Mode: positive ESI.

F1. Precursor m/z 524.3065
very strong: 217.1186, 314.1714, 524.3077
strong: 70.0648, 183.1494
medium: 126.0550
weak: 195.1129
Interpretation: Ion C25H42N5O7+, likely [M+H]+ of C25H41N5O7; structure open. Class: Polypeptides. RT = 2.4 min.
Possible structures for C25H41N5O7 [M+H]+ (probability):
CCC(C)C(NC(=O)C1CCCN1)C(=O)N1CCCC1C(=O)N1CCCC1C(=O)NC(C(=O)O)C(C)O (in silico), p=0.16
CC(C)CC(NC(=O)C1CCCN1)C(=O)N1CCCC1C(=O)N1CCCC1C(=O)NC(C(=O)O)C(C)O (in silico), p=0.08
not listed, p=0.76
Peak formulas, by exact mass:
70.0648 C4H8N+
126.0550 C6H8NO2+
183.1494 C10H19N2O+
217.1186 C9H17N2O4+
524.3077 C25H42N5O7+ precursor

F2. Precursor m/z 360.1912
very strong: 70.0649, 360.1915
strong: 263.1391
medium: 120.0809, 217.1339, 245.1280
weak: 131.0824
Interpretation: Ion C19H26N3O4+, likely [M+H]+ of C19H25N3O4; structure open. Class: Polypeptides. RT = 2.5 min.
Possible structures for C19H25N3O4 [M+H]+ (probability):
Pro-Pro-Phe, O=C(O)C(Cc1ccccc1)NC(=O)C1CCCN1C(=O)C1CCCN1, p=0.56
Pro-Phe-Pro, O=C(NC(Cc1ccccc1)C(=O)N1CCCC1C(=O)O)C1CCCN1, p=0.04
not listed, p=0.40
Peak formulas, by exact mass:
70.0649 C4H8N+
120.0809 C8H10N+
131.0824 C5H11N2O2+
217.1339 C13H17N2O+
245.1280 C14H17N2O2+
263.1391 C14H19N2O3+ (loss of C5H7NO)
360.1915 C19H26N3O4+ precursor

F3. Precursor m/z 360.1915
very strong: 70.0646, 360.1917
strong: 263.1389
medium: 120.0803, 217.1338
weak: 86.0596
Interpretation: Ion C19H26N3O4+, likely [M+H]+ of C19H25N3O4; structure open. RT = 2.5 min.
Possible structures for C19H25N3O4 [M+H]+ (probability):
Pro-Pro-Phe, O=C(O)C(Cc1ccccc1)NC(=O)C1CCCN1C(=O)C1CCCN1, p=0.56
not listed, p=0.44
Peak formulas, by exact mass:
70.0646 C4H8N+
86.0596 C4H8NO+
120.0803 C8H10N+
217.1338 C13H17N2O+
263.1389 C14H19N2O3+ (loss of C5H7NO)
360.1917 C19H26N3O4+ precursor

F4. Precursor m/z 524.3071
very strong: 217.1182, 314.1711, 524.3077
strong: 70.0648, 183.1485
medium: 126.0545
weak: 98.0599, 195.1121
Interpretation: Ion C25H42N5O7+, likely [M+H]+ of C25H41N5O7; structure open. Class: Polypeptides. RT = 2.6 min.
Possible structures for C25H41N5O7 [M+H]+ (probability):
CCC(C)C(NC(=O)C1CCCN1)C(=O)N1CCCC1C(=O)N1CCCC1C(=O)NC(C(=O)O)C(C)O (in silico), p=0.16
CC(C)CC(NC(=O)C1CCCN1)C(=O)N1CCCC1C(=O)N1CCCC1C(=O)NC(C(=O)O)C(C)O (in silico), p=0.08
not listed, p=0.76
Peak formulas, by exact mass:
70.0648 C4H8N+
126.0545 C6H8NO2+
183.1485 C10H19N2O+
195.1121 C10H15N2O2+
217.1182 C9H17N2O4+
524.3077 C25H42N5O7+ precursor

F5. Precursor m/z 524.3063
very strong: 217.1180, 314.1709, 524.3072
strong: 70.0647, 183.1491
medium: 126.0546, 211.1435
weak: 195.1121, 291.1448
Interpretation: Ion C25H42N5O7+, likely [M+H]+ of C25H41N5O7; structure open. Class: Polypeptides. RT = 2.6 min.
Possible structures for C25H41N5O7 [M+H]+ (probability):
CCC(C)C(NC(=O)C1CCCN1)C(=O)N1CCCC1C(=O)N1CCCC1C(=O)NC(C(=O)O)C(C)O (in silico), p=0.16
CC(C)CC(NC(=O)C1CCCN1)C(=O)N1CCCC1C(=O)N1CCCC1C(=O)NC(C(=O)O)C(C)O (in silico), p=0.08
not listed, p=0.76
Peak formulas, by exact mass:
70.0647 C4H8N+
126.0546 C6H8NO2+
183.1491 C10H19N2O+
195.1121 C10H15N2O2+
211.1435 C11H19N2O2+
217.1180 C9H17N2O4+
314.1709 C14H24N3O5+
524.3072 C25H42N5O7+ precursor

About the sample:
Species: Burkholderia multivorans
Acquired on: impact II
Run details: strain: CF1; extract: solid-phase extraction; medium: LB; time: 48 h
Project: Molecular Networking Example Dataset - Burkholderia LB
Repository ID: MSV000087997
